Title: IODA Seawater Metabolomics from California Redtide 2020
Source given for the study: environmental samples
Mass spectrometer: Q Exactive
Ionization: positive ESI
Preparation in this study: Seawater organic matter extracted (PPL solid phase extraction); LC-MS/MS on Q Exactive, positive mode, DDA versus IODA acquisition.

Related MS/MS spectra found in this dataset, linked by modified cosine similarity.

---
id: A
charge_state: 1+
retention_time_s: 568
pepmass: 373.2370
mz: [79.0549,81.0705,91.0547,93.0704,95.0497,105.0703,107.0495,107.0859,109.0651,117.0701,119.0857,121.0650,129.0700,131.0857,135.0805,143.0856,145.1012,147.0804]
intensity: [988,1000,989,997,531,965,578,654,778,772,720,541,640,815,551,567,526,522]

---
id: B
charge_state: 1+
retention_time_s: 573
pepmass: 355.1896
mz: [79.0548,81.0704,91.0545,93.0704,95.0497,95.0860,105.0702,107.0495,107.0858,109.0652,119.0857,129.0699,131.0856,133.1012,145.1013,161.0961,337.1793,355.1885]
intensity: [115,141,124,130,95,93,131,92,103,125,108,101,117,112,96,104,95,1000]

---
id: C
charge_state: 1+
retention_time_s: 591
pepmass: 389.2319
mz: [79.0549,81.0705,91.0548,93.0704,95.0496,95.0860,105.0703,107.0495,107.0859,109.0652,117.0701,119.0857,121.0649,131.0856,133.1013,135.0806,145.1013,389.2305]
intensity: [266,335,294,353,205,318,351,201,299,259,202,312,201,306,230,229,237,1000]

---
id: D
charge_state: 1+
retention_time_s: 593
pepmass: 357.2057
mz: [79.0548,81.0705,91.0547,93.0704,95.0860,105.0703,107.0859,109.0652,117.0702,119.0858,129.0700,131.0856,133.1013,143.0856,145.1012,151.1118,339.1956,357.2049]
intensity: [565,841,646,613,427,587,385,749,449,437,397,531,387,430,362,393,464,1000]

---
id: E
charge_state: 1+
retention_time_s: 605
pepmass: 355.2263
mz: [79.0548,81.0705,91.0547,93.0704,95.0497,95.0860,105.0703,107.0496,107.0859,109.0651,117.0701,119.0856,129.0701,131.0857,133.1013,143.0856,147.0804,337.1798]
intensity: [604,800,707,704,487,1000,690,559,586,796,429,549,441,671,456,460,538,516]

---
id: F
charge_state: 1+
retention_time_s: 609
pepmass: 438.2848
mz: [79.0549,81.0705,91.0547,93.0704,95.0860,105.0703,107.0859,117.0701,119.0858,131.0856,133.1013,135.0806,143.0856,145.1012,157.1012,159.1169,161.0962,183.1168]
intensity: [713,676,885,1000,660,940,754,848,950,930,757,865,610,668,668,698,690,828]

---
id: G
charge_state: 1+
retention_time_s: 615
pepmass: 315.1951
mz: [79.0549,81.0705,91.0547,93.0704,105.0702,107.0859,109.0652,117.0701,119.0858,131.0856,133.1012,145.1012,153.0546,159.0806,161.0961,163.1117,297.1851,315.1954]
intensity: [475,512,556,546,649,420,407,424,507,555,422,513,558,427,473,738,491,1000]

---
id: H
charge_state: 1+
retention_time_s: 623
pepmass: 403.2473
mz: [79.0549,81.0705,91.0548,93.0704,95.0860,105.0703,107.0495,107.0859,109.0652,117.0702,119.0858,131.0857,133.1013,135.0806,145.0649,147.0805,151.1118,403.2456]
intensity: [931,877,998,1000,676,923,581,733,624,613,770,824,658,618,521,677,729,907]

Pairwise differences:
D to H: +46.0417, +C2H6O
C to H: +14.0154, +CH2
G to H: +88.0523, +C4H8O2
B to D: +2.0161, +H2
D to A: +16.0313, +CH4
E to D: +1.9793, +O -CH2
C to F: +49.0529, +CH7NO

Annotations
H: Formula C24H34O5, ion [M+H]+. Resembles Gamabufotalin (CC12CCC(O)CC1CCC1C2C(O)CC2(C)C(c3ccc(=O)oc3)CCC12O) but not peak for peak; possibly an isomer. Ambiguous: Dehydrocholic acid (CC(CCC(=O)O)C1CCC2C3C(=O)CC4CC(=O)CCC4(C)C3CC(=O)C12C) fits too.
D: The ion is C22H29O4+.
C: The ion is C23H33O5+. This ion alone may not settle the call.
G: Level 3: related to the [M+H]+ ion of 4-Androsten-11beta-ol-3,17-dione, CC12CC(O)C3C(CCC4=CC(=O)CCC43C)C1CCC2=O, with +C (+12.0000 Da). Likely C20H26O3, observed as [M+H]+. The link is tentative.
B: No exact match. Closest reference: Canrenoic acid, CC12CCC(=O)C=C1C=CC1C2CCC2(C)C1CCC2(O)CCC(=O)O ([M+H]+ 359.2217), shifted by -4.0313 (-H4). That gives C22H26O4 ([M+H]+). Most simply four fewer hydrogens (two more double bonds or rings), position undetermined. The link is tentative.
A: Level 3: C23H32O4 | [M+H]+ | Prorenoate or isomer | CC12CCC(=O)C=C1C1CC1C1C2CCC2(C)C1CCC2(O)CCC(=O)O
E: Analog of Exemestane (C=C1CC2C(CCC3(C)C(=O)CCC23)C2(C)C=CC(=O)C=C12); mass difference +58.0419, +C3H6O. Likely C23H30O3, observed as [M+H]+. The scaffold is a hypothesis.
F: The ion is C24H40NO6+.
